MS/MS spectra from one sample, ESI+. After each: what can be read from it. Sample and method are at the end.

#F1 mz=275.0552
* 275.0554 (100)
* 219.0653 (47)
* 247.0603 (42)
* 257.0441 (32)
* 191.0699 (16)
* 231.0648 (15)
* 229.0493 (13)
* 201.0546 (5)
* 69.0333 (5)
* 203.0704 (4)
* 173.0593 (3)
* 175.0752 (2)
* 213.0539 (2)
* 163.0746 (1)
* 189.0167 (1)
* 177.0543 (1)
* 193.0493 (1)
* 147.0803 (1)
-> Fragments: 257.0441 C14H9O5+, 247.0603 C13H11O5+, 231.0648 C13H11O4+, 229.0493 C13H9O4+, 219.0653 C12H11O4+, 191.0699 C11H11O3+. Likely formula C14H10O6 ([M+H]+, ion C14H11O6+). (p = 0.71). Observed at 196 s.
Candidates for C14H10O6 [M+H]+, with the chance of each: 6% 3,4,8,9-tetrahydroxy-1-methylbenzo[c]chromen-6-one, Cc1cc(O)c(O)c2oc(=O)c3cc(O)c(O)cc3c12; 4% 3,4,9,10-tetrahydroxy-8-methylbenzo[c]chromen-6-one, Cc1cc2c(=O)oc3c(O)c(O)ccc3c2c(O)c1O; 4% 1,2,3-trihydroxy-6-methoxyxanthen-9-one, COc1ccc2c(=O)c3c(O)c(O)c(O)cc3oc2c1; 86% something else

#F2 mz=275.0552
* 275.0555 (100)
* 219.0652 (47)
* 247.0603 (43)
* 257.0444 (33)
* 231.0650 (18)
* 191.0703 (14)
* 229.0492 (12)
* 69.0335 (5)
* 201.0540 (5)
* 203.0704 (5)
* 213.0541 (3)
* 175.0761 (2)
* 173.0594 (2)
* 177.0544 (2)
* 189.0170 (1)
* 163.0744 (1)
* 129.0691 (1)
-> Assigned ions: 257.0444 C14H9O5+, 247.0603 C13H11O5+, 231.0650 C13H11O4+, 219.0652 C12H11O4+. Likely formula C14H10O6 ([M+H]+, ion C14H11O6+). (p = 0.71). Observed at 198 s.
Candidates for C14H10O6 [M+H]+, with the chance of each: 6% 3,4,8,9-tetrahydroxy-1-methylbenzo[c]chromen-6-one, Cc1cc(O)c(O)c2oc(=O)c3cc(O)c(O)cc3c12; 4% 3,4,9,10-tetrahydroxy-8-methylbenzo[c]chromen-6-one, Cc1cc2c(=O)oc3c(O)c(O)ccc3c2c(O)c1O; 4% 1,2,3-trihydroxy-6-methoxyxanthen-9-one, COc1ccc2c(=O)c3c(O)c(O)c(O)cc3oc2c1; 86% something else

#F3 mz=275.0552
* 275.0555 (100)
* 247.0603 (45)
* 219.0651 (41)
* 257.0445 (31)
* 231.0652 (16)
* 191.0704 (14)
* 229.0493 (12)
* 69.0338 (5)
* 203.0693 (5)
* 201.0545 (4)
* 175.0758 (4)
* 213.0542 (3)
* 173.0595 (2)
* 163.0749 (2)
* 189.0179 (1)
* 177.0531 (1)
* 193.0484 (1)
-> Likely formula C14H10O6 ([M+H]+, ion C14H11O6+). (p = 0.71). Observed at 199 s.
Candidates for C14H10O6 [M+H]+, with the chance of each: 6% 3,4,8,9-tetrahydroxy-1-methylbenzo[c]chromen-6-one, Cc1cc(O)c(O)c2oc(=O)c3cc(O)c(O)cc3c12; 4% 3,4,9,10-tetrahydroxy-8-methylbenzo[c]chromen-6-one, Cc1cc2c(=O)oc3c(O)c(O)ccc3c2c(O)c1O; 4% 1,2,3-trihydroxy-6-methoxyxanthen-9-one, COc1ccc2c(=O)c3c(O)c(O)c(O)cc3oc2c1; 86% something else

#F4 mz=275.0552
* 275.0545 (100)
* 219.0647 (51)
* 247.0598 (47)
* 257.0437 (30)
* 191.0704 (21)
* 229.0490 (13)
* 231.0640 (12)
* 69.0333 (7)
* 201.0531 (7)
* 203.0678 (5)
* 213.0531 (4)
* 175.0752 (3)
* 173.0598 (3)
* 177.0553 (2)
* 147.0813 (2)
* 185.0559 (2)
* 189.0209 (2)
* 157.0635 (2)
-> Main product ions: 257.0437 C14H9O5+, 247.0598 C13H11O5+, 219.0647 C12H11O4+, 191.0704 C11H11O3+. Likely formula C14H10O6 ([M+H]+, ion C14H11O6+). (p = 0.71). Observed at 203 s.
Candidates for C14H10O6 [M+H]+, with the chance of each: 6% 3,4,8,9-tetrahydroxy-1-methylbenzo[c]chromen-6-one, Cc1cc(O)c(O)c2oc(=O)c3cc(O)c(O)cc3c12; 4% 3,4,9,10-tetrahydroxy-8-methylbenzo[c]chromen-6-one, Cc1cc2c(=O)oc3c(O)c(O)ccc3c2c(O)c1O; 4% 1,2,3-trihydroxy-6-methoxyxanthen-9-one, COc1ccc2c(=O)c3c(O)c(O)c(O)cc3oc2c1; 86% something else

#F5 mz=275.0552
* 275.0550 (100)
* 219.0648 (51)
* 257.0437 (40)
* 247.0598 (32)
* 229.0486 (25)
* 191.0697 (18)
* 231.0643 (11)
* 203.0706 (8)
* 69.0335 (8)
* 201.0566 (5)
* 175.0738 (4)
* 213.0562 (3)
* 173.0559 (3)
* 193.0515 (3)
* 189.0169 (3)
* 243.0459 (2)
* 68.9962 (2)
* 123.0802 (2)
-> Likely formula C14H10O6 ([M+H]+, ion C14H11O6+). (p = 0.71). Observed at 204 s.
Candidates for C14H10O6 [M+H]+, with the chance of each: 6% 3,4,8,9-tetrahydroxy-1-methylbenzo[c]chromen-6-one, Cc1cc(O)c(O)c2oc(=O)c3cc(O)c(O)cc3c12; 4% 3,4,9,10-tetrahydroxy-8-methylbenzo[c]chromen-6-one, Cc1cc2c(=O)oc3c(O)c(O)ccc3c2c(O)c1O; 4% 1,2,3-trihydroxy-6-methoxyxanthen-9-one, COc1ccc2c(=O)c3c(O)c(O)c(O)cc3oc2c1; 86% something else

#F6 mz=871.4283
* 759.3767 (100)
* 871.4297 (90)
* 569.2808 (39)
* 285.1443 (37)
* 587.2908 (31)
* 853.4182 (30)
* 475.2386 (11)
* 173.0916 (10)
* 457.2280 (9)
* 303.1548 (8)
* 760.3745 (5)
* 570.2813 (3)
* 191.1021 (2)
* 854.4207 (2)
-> Peaks explained: 853.4182 C39H61N6O15+, 173.0916 C7H13N2O3+. Likely formula C39H62N6O16 ([M+H]+, ion C39H63N6O16+). (p = 0.92). Observed at 208 s.
Candidates for C39H62N6O16 [M+H]+, with the chance of each: 22% CC(=O)NC(CCCN(O)C(=O)C=C(C)CCOC(=O)C(CCCN(O)C(=O)C=C(C)CCOC(=O)C(CCCN(O)C(=O)C=C(C)CCO)NC(C)=O)NC(C)=O)C(=O)O (in silico); 78% something else

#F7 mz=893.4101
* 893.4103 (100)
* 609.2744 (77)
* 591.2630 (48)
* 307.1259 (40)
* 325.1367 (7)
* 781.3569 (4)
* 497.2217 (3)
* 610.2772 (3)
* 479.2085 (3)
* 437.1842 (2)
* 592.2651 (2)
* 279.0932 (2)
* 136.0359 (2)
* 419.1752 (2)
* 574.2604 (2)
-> Likely formula C39H62N6O16 ([M+Na]+, ion C39H62N6NaO16+). (p = 0.93). Observed at 208 s.
Candidates for C39H62N6O16 [M+Na]+, with the chance of each: 22% CC(=O)NC(CCCN(O)C(=O)C=C(C)CCOC(=O)C(CCCN(O)C(=O)C=C(C)CCOC(=O)C(CCCN(O)C(=O)C=C(C)CCO)NC(C)=O)NC(C)=O)C(=O)O (in silico); 78% something else

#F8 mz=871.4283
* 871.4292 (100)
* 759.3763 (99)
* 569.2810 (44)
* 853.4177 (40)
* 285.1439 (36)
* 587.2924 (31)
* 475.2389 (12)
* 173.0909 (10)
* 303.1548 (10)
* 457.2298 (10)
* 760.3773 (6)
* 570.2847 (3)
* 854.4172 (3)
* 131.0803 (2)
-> Likely formula C39H62N6O16 ([M+H]+, ion C39H63N6O16+). (p = 0.92). Observed at 210 s.
Candidates for C39H62N6O16 [M+H]+, with the chance of each: 22% CC(=O)NC(CCCN(O)C(=O)C=C(C)CCOC(=O)C(CCCN(O)C(=O)C=C(C)CCOC(=O)C(CCCN(O)C(=O)C=C(C)CCO)NC(C)=O)NC(C)=O)C(=O)O (in silico); 78% something else

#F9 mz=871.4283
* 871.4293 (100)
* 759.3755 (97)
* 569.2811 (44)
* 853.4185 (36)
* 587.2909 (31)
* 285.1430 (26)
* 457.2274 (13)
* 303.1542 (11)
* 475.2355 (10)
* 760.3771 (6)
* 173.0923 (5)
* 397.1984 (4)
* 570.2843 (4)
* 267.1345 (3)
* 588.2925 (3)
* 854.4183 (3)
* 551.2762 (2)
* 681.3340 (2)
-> Likely formula C39H62N6O16 ([M+H]+, ion C39H63N6O16+). (p = 0.92). Observed at 212 s.
Candidates for C39H62N6O16 [M+H]+, with the chance of each: 22% CC(=O)NC(CCCN(O)C(=O)C=C(C)CCOC(=O)C(CCCN(O)C(=O)C=C(C)CCOC(=O)C(CCCN(O)C(=O)C=C(C)CCO)NC(C)=O)NC(C)=O)C(=O)O (in silico); 78% something else

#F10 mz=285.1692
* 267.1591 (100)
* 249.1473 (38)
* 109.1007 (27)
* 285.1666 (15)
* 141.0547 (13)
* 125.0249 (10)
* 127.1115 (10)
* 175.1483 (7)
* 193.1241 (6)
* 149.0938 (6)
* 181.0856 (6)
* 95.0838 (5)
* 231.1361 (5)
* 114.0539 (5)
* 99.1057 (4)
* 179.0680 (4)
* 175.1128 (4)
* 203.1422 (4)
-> Assigned ions: 267.1591 C15H23O4+, 249.1473 C15H21O3+. Likely formula C15H24O5 ([M+H]+, ion C15H25O5+). (p = 0.95). Observed at 213 s.
Candidates for C15H24O5 [M+H]+, with the chance of each: 23% 6-(2,9-dihydroxynonyl)-4-hydroxy-3-methyl-2H-pyran-2-one, Cc1c(O)cc(CC(O)CCCCCCCO)oc1=O; 77% something else

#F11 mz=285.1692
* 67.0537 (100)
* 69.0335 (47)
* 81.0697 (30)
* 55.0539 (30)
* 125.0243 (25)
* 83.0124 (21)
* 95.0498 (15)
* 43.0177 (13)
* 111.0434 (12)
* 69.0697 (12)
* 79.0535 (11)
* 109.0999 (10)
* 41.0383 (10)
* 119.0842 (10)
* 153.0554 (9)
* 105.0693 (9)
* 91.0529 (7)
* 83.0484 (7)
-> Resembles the [M+H]+ spectrum of a known compound (Cc1c(O)cc(CC(O)C(C)C(O)C(C)C)oc1=O, m/z 271.1540); the precursor differs by +CH2. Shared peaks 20, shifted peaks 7. That gives C15H24O5 ([M+H]+). The formula is firmer than the structure. Observed at 213 s.

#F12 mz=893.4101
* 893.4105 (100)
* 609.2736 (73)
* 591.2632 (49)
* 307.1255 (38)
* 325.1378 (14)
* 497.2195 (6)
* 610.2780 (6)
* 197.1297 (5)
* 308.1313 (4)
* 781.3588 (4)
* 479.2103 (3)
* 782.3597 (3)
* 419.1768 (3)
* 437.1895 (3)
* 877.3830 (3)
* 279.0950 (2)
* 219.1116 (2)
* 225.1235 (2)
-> Likely formula C39H62N6O16 ([M+Na]+, ion C39H62N6NaO16+). (p = 0.92). Observed at 214 s.
Candidates for C39H62N6O16 [M+Na]+, with the chance of each: 22% CC(=O)NC(CCCN(O)C(=O)C=C(C)CCOC(=O)C(CCCN(O)C(=O)C=C(C)CCOC(=O)C(CCCN(O)C(=O)C=C(C)CCO)NC(C)=O)NC(C)=O)C(=O)O (in silico); 78% something else

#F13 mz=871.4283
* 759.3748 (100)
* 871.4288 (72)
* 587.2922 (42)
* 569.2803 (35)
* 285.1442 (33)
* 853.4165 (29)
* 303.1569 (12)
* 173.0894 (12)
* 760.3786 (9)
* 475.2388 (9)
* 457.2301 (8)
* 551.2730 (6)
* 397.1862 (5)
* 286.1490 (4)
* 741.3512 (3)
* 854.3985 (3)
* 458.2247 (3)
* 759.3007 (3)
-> Likely formula C39H62N6O16 ([M+H]+, ion C39H63N6O16+). (p = 0.92). Observed at 215 s.
Candidates for C39H62N6O16 [M+H]+, with the chance of each: 22% CC(=O)NC(CCCN(O)C(=O)C=C(C)CCOC(=O)C(CCCN(O)C(=O)C=C(C)CCOC(=O)C(CCCN(O)C(=O)C=C(C)CCO)NC(C)=O)NC(C)=O)C(=O)O (in silico); 78% something else

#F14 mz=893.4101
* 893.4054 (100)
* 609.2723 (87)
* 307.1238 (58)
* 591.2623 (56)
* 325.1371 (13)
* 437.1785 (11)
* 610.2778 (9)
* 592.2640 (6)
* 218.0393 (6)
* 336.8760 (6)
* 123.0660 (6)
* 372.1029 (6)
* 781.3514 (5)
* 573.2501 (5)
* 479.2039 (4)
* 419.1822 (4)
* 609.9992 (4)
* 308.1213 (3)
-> Fragment formulas: 218.0393 C6H8N3O6+, 123.0660 C5H7N4+. Likely formula C39H62N6O16 ([M+Na]+, ion C39H62N6NaO16+). (p = 0.90). Observed at 217 s.
Candidates for C39H62N6O16 [M+Na]+, with the chance of each: 22% CC(=O)NC(CCCN(O)C(=O)C=C(C)CCOC(=O)C(CCCN(O)C(=O)C=C(C)CCOC(=O)C(CCCN(O)C(=O)C=C(C)CCO)NC(C)=O)NC(C)=O)C(=O)O (in silico); 78% something else

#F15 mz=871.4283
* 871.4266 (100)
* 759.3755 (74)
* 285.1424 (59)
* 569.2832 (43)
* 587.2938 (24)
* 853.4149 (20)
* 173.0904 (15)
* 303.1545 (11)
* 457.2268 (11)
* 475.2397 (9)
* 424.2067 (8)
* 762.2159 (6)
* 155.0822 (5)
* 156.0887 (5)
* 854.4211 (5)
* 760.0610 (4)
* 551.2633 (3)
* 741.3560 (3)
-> Likely formula C39H62N6O16 ([M+H]+, ion C39H63N6O16+). (p = 0.90). Observed at 218 s.
Candidates for C39H62N6O16 [M+H]+, with the chance of each: 22% CC(=O)NC(CCCN(O)C(=O)C=C(C)CCOC(=O)C(CCCN(O)C(=O)C=C(C)CCOC(=O)C(CCCN(O)C(=O)C=C(C)CCO)NC(C)=O)NC(C)=O)C(=O)O (in silico); 78% something else

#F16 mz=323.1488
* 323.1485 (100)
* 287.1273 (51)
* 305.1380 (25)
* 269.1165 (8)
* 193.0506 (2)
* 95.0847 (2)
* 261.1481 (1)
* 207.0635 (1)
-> Likely formula C17H22O6 ([M+H]+, ion C17H23O6+). (p = 0.87). Observed at 229 s.

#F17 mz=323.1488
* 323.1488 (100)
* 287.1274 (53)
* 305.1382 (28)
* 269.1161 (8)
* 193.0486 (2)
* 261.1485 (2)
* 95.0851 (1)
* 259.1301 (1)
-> Fragment formulas: 305.1382 C17H21O5+, 287.1274 C17H19O4+, 269.1161 C17H17O3+, 193.0486 C10H9O4+. Likely formula C17H22O6 ([M+H]+, ion C17H23O6+). (p = 0.87). Observed at 233 s.

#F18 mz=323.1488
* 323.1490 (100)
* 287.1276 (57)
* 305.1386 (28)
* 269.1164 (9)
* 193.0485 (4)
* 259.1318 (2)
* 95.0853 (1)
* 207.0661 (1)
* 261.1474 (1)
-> Fragment formulas: 305.1386 C17H21O5+, 287.1276 C17H19O4+, 269.1164 C17H17O3+, 193.0485 C10H9O4+. Likely formula C17H22O6 ([M+H]+, ion C17H23O6+). (p = 0.87). Observed at 234 s.

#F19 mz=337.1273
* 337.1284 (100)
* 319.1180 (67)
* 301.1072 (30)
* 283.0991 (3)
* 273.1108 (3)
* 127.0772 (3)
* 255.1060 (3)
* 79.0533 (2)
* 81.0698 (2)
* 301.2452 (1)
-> Likely formula C17H20O7 ([M+H]+, ion C17H21O7+). (p = 0.96). Observed at 235 s.

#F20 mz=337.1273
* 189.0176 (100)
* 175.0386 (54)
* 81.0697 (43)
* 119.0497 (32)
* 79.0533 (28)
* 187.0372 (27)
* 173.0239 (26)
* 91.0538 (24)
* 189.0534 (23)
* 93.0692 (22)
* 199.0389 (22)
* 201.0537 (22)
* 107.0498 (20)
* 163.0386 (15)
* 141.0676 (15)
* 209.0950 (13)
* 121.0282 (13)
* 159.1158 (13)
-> Fragments: 175.0386 C10H7O3+, 119.0497 C8H7O+, 81.0697 C6H9+. Likely formula C17H20O7 ([M+H]+, ion C17H21O7+). (p = 0.91). Observed at 235 s.

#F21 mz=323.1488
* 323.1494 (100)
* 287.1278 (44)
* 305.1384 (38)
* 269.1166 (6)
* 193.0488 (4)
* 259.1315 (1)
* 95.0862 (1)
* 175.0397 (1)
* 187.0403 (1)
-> Main product ions: 305.1384 C17H21O5+, 287.1278 C17H19O4+, 269.1166 C17H17O3+, 193.0488 C10H9O4+. Likely formula C17H22O6 ([M+H]+, ion C17H23O6+). (p = 0.87). Observed at 238 s.

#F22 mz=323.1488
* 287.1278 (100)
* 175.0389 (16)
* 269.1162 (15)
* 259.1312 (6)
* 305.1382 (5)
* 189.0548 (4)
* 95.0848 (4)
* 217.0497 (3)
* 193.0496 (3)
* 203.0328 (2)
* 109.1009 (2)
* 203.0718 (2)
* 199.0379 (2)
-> Likely formula C17H22O6 ([M+H]+, ion C17H23O6+). (p = 0.93). Observed at 238 s.

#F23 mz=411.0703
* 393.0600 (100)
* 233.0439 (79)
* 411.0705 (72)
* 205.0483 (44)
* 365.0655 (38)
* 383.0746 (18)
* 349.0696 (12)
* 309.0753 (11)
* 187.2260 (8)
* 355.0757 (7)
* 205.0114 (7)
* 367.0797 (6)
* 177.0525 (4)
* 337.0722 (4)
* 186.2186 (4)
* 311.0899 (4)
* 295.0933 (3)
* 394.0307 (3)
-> Assigned ions: 393.0600 C21H13O8+, 233.0439 C12H9O5+. Ion formula C21H15O9+; adduct and structure open. (p = 0.99). Observed at 238 s.

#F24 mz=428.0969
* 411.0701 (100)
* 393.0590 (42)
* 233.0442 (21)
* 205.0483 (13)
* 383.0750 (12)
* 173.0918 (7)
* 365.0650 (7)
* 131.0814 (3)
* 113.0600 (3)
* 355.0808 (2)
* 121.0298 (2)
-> Peaks explained: 411.0701 C21H15O9+, 393.0590 C21H13O8+. Ion formula C21H18NO9+; adduct and structure open. (p = 0.92). Observed at 238 s.

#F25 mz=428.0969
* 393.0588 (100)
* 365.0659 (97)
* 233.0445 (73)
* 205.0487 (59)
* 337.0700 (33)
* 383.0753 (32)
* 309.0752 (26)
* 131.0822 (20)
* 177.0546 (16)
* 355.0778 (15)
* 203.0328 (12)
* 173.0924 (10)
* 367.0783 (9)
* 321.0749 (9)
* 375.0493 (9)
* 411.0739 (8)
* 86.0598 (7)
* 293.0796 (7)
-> Ion formula C21H18NO9+; adduct and structure open. (p = 0.91). Observed at 238 s.

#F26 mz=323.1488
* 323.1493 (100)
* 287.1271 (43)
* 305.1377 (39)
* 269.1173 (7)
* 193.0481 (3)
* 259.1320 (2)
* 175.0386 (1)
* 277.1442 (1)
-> Fragment formulas: 305.1377 C17H21O5+, 287.1271 C17H19O4+, 269.1173 C17H17O3+. Likely formula C17H22O6 ([M+H]+, ion C17H23O6+). (p = 0.87). Observed at 239 s.

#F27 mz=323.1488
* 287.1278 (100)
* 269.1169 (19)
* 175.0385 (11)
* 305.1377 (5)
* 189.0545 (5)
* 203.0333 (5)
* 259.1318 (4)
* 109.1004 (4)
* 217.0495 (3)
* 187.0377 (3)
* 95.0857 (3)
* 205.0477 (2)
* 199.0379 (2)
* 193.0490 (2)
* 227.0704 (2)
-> Assigned ions: 305.1377 C17H21O5+, 287.1278 C17H19O4+, 269.1169 C17H17O3+, 259.1318 C16H19O3+, 189.0545 C11H9O3+, 175.0385 C10H7O3+. Likely formula C17H22O6 ([M+H]+, ion C17H23O6+). (p = 0.93). Observed at 239 s.

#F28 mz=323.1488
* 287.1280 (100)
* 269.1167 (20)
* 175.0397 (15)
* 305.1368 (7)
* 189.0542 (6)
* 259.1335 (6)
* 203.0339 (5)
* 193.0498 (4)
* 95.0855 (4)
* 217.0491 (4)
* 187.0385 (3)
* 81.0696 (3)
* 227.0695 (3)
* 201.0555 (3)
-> Likely formula C17H22O6 ([M+H]+, ion C17H23O6+). (p = 0.93). Observed at 241 s.

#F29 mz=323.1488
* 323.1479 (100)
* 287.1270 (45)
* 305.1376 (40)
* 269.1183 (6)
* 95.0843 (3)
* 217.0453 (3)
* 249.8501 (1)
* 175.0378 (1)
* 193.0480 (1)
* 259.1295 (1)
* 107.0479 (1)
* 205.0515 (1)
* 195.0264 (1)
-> Fragment formulas: 305.1376 C17H21O5+, 287.1270 C17H19O4+. Likely formula C17H22O6 ([M+H]+, ion C17H23O6+). (p = 0.87). Observed at 244 s.

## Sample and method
Organism or sample type: Penicillium atrosanguineum
Acquired on: 6545 Q-TOF LC/MS
Preparation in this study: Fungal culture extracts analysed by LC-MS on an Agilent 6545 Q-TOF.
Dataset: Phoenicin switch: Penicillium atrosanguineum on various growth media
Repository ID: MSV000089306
